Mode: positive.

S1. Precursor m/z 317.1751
95.086		5 C7H11+
123.081		5
151.076		10 C9H11O2+ (loss of C10H14O2)
187.113		4 C13H15O+ (loss of C6H10O3)
193.087		19 C11H13O3+ (loss of C8H12O)
193.123		3 C12H17O2+ (loss of C7H8O2)
205.085		3
211.112		4 C15H15O+ (loss of C4H10O3)
229.124		10 C15H17O2+ (loss of C4H8O2)
239.107		5 C16H15O2+ (loss of C3H10O2)
247.133		6 C15H19O3+ (loss of C4H6O)
257.117		9 C16H17O3+ (loss of C3H8O)
275.128		14 C16H19O4+ (loss of C3H6)
317.175		100 precursor
Annotation: Ion formula C19H25O4+; adduct and structure open. Confidence 1.00. tR 5.1 min.

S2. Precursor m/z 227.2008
69.070		47 C5H9+ (loss of C9H18O2)
81.070		24 C6H9+ (loss of C8H18O2)
83.086		30 C6H11+ (loss of C8H16O2)
85.065		16 C5H9O+ (loss of C9H18O)
95.086		100 C7H11+ (loss of C7H16O2)
107.086		36 C8H11+ (loss of C6H16O2)
109.101		78 C8H13+ (loss of C6H14O2)
121.102		59 C9H13+ (loss of C5H14O2)
123.117		39 C9H15+ (loss of C5H12O2)
135.117		52
149.133		46 C11H17+ (loss of C3H10O2)
151.148		78 C11H19+ (loss of C3H8O2)
152.152		25
191.180		37 C14H23+ (loss of 2 H2O)
Annotation: Ion C14H27O2+, likely [M+H]+ of C14H26O2; structure open. Confidence 0.94. tR 5.1 min.

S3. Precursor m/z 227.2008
69.070		66 C5H9+ (loss of C9H18O2)
81.070		28 C6H9+ (loss of C8H18O2)
83.086		31 C6H11+ (loss of C8H16O2)
85.065		20 C5H9O+ (loss of C9H18O)
95.086		100 C7H11+ (loss of C7H16O2)
107.086		34 C8H11+ (loss of C6H16O2)
109.102		90 C8H13+ (loss of C6H14O2)
121.101		74 C9H13+ (loss of C5H14O2)
123.081		24
123.117		43 C9H15+ (loss of C5H12O2)
135.117		58
149.133		61 C11H17+ (loss of C3H10O2)
151.148		88 C11H19+ (loss of C3H8O2)
191.179		41 C14H23+ (loss of 2 H2O)
Annotation: Ion formula C14H27O2+; adduct and structure open. Confidence 1.00. tR 5.1 min.

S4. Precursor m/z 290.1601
95.086		11 C7H11+ (loss of C6H13NO6)
97.065		21 C6H9O+ (loss of C7H15NO5)
99.044		11 C5H7O2+ (loss of C8H17NO4)
101.060		24 C5H9O2+ (loss of C8H15NO4)
109.065		15 C7H9O+ (loss of C6H15NO5)
111.044		11 C6H7O2+ (loss of C7H17NO4)
113.060		9 C6H9O2+ (loss of C7H15NO4)
115.075		9 C6H11O2+ (loss of C7H13NO4)
123.081		15
127.076		35 C7H11O2+ (loss of C6H13NO4)
139.112		17 C9H15O+ (loss of C4H9NO5)
167.107		18 C10H15O2+ (loss of C3H9NO4)
169.086		100 C9H13O3+ (loss of C4H11NO3)
227.127		18
Annotation: Ion C13H24NO6+, likely [M+NH4]+ of C13H20O6; structure open. Confidence 0.92. tR 4.9 min.

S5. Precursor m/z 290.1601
95.086		12 C7H11+ (loss of C6H13NO6)
97.065		23 C6H9O+ (loss of C7H15NO5)
101.060		27 C5H9O2+ (loss of C8H15NO4)
109.065		15 C7H9O+ (loss of C6H15NO5)
111.045		17 C6H7O2+ (loss of C7H17NO4)
121.101		14 C9H13+ (loss of C4H11NO6)
123.081		20
127.076		36 C7H11O2+ (loss of C6H13NO4)
139.112		20 C9H15O+ (loss of C4H9NO5)
167.107		22 C10H15O2+ (loss of C3H9NO4)
169.086		100 C9H13O3+ (loss of C4H11NO3)
181.122		10 C11H17O2+ (loss of C2H7NO4)
185.118		11 C10H17O3+ (loss of C3H7NO3)
227.128		20 C12H19O4+ (loss of CH5NO2)
Annotation: Ion C13H24NO6+, likely [M+NH4]+ of C13H20O6; structure open. Confidence 0.92. tR 5.2 min.

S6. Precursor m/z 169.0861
81.070		33 C6H9+ (loss of C3H4O3)
99.081		8 C6H11O+ (loss of C3H2O2)
107.086		8 C8H11+ (loss of CH2O3)
109.065		100 C7H9O+ (loss of C2H4O2)
109.102		6
110.068		7
111.044		50 C6H7O2+ (loss of C3H6O)
123.081		38
123.117		9
127.076		19 C7H11O2+ (loss of C2H2O)
128.020		8
146.030		12
151.076		12 C9H11O2+ (loss of H2O)
169.086		32 precursor
Annotation: Ion C9H13O3+, likely [M+H]+ of C9H12O3; structure open. Confidence 0.82. tR 5.1 min.
Structure candidates for C9H12O3 [M+H]+, most likely first: 3,5-dimethyl-5-(2-oxopropyl)furan-2-one, CC(=O)CC1(C)C=C(C)C(=O)O1 (0.10) | 3-methyl-2-(3-oxobutyl)-2H-furan-5-one, CC(=O)CCC1OC(=O)C=C1C (0.08) | CC(=O)CC1(C)OC(C)=CC1=O (in silico) (0.04) | something else (0.78)

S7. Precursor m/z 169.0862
81.070		36 C6H9+ (loss of C3H4O3)
95.086		6 C7H11+ (loss of C2H2O3)
99.080		6 C6H11O+ (loss of C3H2O2)
109.065		100 C7H9O+ (loss of C2H4O2)
109.101		6
110.068		5
111.044		40 C6H7O2+ (loss of C3H6O)
123.081		57
127.076		25 C7H11O2+ (loss of C2H2O)
128.020		12
141.092		5 C8H13O2+ (loss of CO)
146.030		14
151.076		14 C9H11O2+ (loss of H2O)
169.086		32 precursor
Annotation: Ion formula C9H13O3+; adduct and structure open. Confidence 1.00. tR 4.9 min.

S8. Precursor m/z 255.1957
95.085		23 C7H11+ (loss of C8H16O3)
97.065		19 C6H9O+ (loss of C9H18O2)
99.080		34 C6H11O+ (loss of C9H16O2)
107.086		23 C8H11+ (loss of C7H16O3)
109.101		30 C8H13+ (loss of C7H14O3)
121.102		100 C9H13+ (loss of C6H14O3)
123.081		74
135.117		15 C10H15+ (loss of C5H12O3)
137.097		40 C9H13O+ (loss of C6H14O2)
139.112		33 C9H15O+ (loss of C6H12O2)
161.133		17 C12H17+ (loss of C3H10O3)
191.107		14
191.180		20 C14H23+ (loss of CH2O2 + H2O)
237.185		17 C15H25O2+ (loss of H2O)
Annotation: Ion formula C15H27O3+; adduct and structure open. Confidence 1.00. tR 4.8 min.

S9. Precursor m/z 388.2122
74.097		9 C4H12N+
97.065		18 C6H9O+
99.044		7 C5H7O2+
123.081		15
163.075		9 C10H11O2+
169.086		12 C9H13O3+
177.091		100 C11H13O2+
178.095		7
Annotation: Ion formula C22H30NO5+; adduct and structure open. Confidence 0.97. tR 5.0 min.

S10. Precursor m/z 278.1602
57.034		10 C3H5O+
69.070		11 C5H9+
95.085		7 C7H11+ (loss of C5H13NO6)
97.065		91 C6H9O+ (loss of C6H15NO5)
99.080		9 C6H11O+ (loss of C6H13NO5)
101.060		16 C5H9O2+ (loss of C7H15NO4)
107.967		51
109.065		8 C7H9O+ (loss of C5H15NO5)
115.076		100 C6H11O2+ (loss of C6H13NO4)
123.081		16
125.060		27 C7H9O2+ (loss of C5H15NO4)
163.076		6 C10H11O2+ (loss of C2H13NO4)
165.091		9 C10H13O2+ (loss of C2H11NO4)
169.086		7 C9H13O3+ (loss of C3H11NO3)
Annotation: Ion C12H24NO6+, likely [M+NH4]+ of C12H20O6; structure open. Confidence 0.90. tR 4.9 min.

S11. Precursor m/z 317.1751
55.055		30 C4H7+
56.050		76
56.063		22
83.049		45 C5H7O+
83.086		23 C6H11+
84.045		96
86.060		44
97.065		37 C6H9O+
99.044		24 C5H7O2+
107.086		38 C8H11+
122.109		51
123.081		22
123.117		100 C9H15+ (loss of C10H10O4)
125.097		79 C8H13O+ (loss of C11H12O3)
Annotation: Ion formula C19H25O4+; adduct and structure open. Confidence 0.91. tR 5.1 min.

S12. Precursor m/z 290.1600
95.086		18 C7H11+ (loss of C6H13NO6)
97.065		22 C6H9O+ (loss of C7H15NO5)
99.044		14 C5H7O2+ (loss of C8H17NO4)
101.060		18 C5H9O2+ (loss of C8H15NO4)
109.065		22 C7H9O+ (loss of C6H15NO5)
111.044		12 C6H7O2+ (loss of C7H17NO4)
121.101		14 C9H13+ (loss of C4H11NO6)
123.081		17
127.076		31 C7H11O2+ (loss of C6H13NO4)
139.112		12 C9H15O+ (loss of C4H9NO5)
167.107		20 C10H15O2+ (loss of C3H9NO4)
169.086		100 C9H13O3+ (loss of C4H11NO3)
185.118		11 C10H17O3+ (loss of C3H7NO3)
227.128		15 C12H19O4+ (loss of CH5NO2)
Annotation: Ion formula C13H24NO6+; adduct and structure open. Confidence 0.98. tR 4.8 min.

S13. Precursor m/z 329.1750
135.081		10 C9H11O+ (loss of C11H14O3)
163.076		20 C10H11O2+ (loss of C10H14O2)
177.091		12 C11H13O2+ (loss of C9H12O2)
223.111		22
241.123		19 C16H17O2+ (loss of C4H8O2)
251.107		57 C17H15O2+ (loss of C3H10O2)
254.093		12
259.134		35 C16H19O3+ (loss of C4H6O)
269.118		100 C17H17O3+ (loss of C3H8O)
270.121		11
286.120		14 C17H18O4+•
287.129		54 C17H19O4+ (loss of C3H6)
301.181		21 C19H25O3+ (loss of CO)
329.176		21 precursor
Annotation: Ion C20H25O4+, likely [M+H]+ of C20H24O4; structure open. Confidence 0.97. tR 5.0 min.

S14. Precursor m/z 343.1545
95.086		5 C7H11+
97.065		4 C6H9O+
105.034		78 C7H5O+
109.065		7 C7H9O+
123.081		5
163.076		100 C10H11O2+ (loss of C10H12O3)
164.079		6
168.102		26
177.091		57 C11H13O2+ (loss of C9H10O3)
241.049		4
259.061		29 C14H11O5+ (loss of C6H12)
301.107		15 C17H17O5+ (loss of C3H6)
315.121		4
343.155		47 precursor
Annotation: Ion C20H23O5+, likely [M+H]+ of C20H22O5; structure open. Confidence 0.91. tR 5.2 min.

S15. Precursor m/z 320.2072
55.055		33 C4H7+
56.050		64
56.063		20
83.049		44 C5H7O+
83.086		18 C6H11+
84.045		77
86.060		34
97.065		16 C6H9O+
107.086		28 C8H11+
115.039		15 C5H7O3+
122.109		45
123.117		100 C9H15+ (loss of C6H15NO6)
124.120		28
125.097		57 C8H13O+ (loss of C7H17NO5)
Annotation: Ion formula C15H30NO6+; adduct and structure open. Confidence 0.94. tR 5.1 min.

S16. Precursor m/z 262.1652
57.034		11 C3H5O+
95.086		8 C7H11+ (loss of C5H13NO5)
97.065		16 C6H9O+ (loss of C6H15NO4)
99.081		37 C6H11O+ (loss of C6H13NO4)
101.060		57 C5H9O2+ (loss of C7H15NO3)
109.065		35 C7H9O+ (loss of C5H15NO4)
113.060		17 C6H9O2+ (loss of C6H15NO3)
115.075		9 C6H11O2+ (loss of C6H13NO3)
121.101		8 C9H13+ (loss of C3H11NO5)
123.081		23
127.076		31 C7H11O2+ (loss of C5H13NO3)
169.086		100 C9H13O3+ (loss of C3H11NO2)
219.102		9
227.128		19 C12H19O4+ (loss of H2O + NH3)
Annotation: Ion C12H24NO5+, likely [M+NH4]+ of C12H20O5; structure open. Confidence 0.97. tR 5.0 min.

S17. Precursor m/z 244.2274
69.070		31 C5H9+ (loss of C9H21NO2)
83.086		18 C6H11+ (loss of C8H19NO2)
85.065		12 C5H9O+ (loss of C9H21NO)
95.086		61 C7H11+ (loss of C7H19NO2)
107.086		14 C8H11+ (loss of C6H19NO2)
109.102		46 C8H13+ (loss of C6H17NO2)
121.102		45 C9H13+ (loss of C5H17NO2)
123.117		38 C9H15+ (loss of C5H15NO2)
127.112		13 C8H15O+ (loss of C6H15NO)
135.117		43
149.133		54 C11H17+ (loss of C3H13NO2)
151.148		85 C11H19+ (loss of C3H11NO2)
191.180		100 C14H23+ (loss of 2 H2O + NH3)
227.201		24 C14H27O2+ (loss of NH3)
Annotation: Ion formula C14H30NO2+; adduct and structure open. Confidence 1.00. tR 5.1 min.

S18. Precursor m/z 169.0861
79.054		6 C6H7+ (loss of C3H6O3)
81.070		36 C6H9+ (loss of C3H4O3)
95.086		6 C7H11+ (loss of C2H2O3)
109.065		100 C7H9O+ (loss of C2H4O2)
109.102		6
111.044		47 C6H7O2+ (loss of C3H6O)
123.081		50
123.117		11
127.076		23 C7H11O2+ (loss of C2H2O)
128.019		9
141.092		6 C8H13O2+ (loss of CO)
146.030		9
151.076		13 C9H11O2+ (loss of H2O)
169.086		32 precursor
Annotation: Ion formula C9H13O3+; adduct and structure open. Confidence 1.00. tR 4.8 min.

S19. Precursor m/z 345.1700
91.895		4
229.122		5 C15H17O2+ (loss of C5H8O3)
243.066		85 C14H11O4+ (loss of C6H14O)
244.068		7
257.121		6
261.076		100 C14H13O5+ (loss of C6H12)
285.112		74 C17H17O4+ (loss of C3H8O)
286.116		11
301.107		5 C17H17O5+ (loss of C3H8)
302.116		16 C17H18O5+•
303.123		67 C17H19O5+ (loss of C3H6)
304.127		6
Annotation: Ion C20H25O5+, likely [M+H]+ of C20H24O5; structure open. Confidence 0.94. tR 4.9 min.

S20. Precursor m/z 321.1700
85.065		9 C5H9O+
95.050		13 C6H7O+
127.076		13 C7H11O2+ (loss of C11H14O3)
155.071		30 C8H11O3+ (loss of C10H14O2)
185.097		4 C13H13O+ (loss of C5H12O4)
193.087		11 C11H13O3+ (loss of C7H12O2)
201.092		5 C13H13O2+ (loss of C5H12O3)
203.107		11 C13H15O2+ (loss of C5H10O3)
229.086		8
247.097		22 C14H15O4+ (loss of C4H10O)
289.144		100 C17H21O4+ (loss of CH4O)
290.147		9
Annotation: Ion C18H25O5+, likely [M+H]+ of C18H24O5; structure open. Confidence 0.96. tR 5.0 min.

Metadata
Organism or sample type: Homo sapiens
Instrument: Q Exactive
Sample: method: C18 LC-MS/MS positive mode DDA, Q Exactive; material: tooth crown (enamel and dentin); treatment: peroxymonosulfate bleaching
Project: phase 3 300 human teeth samples
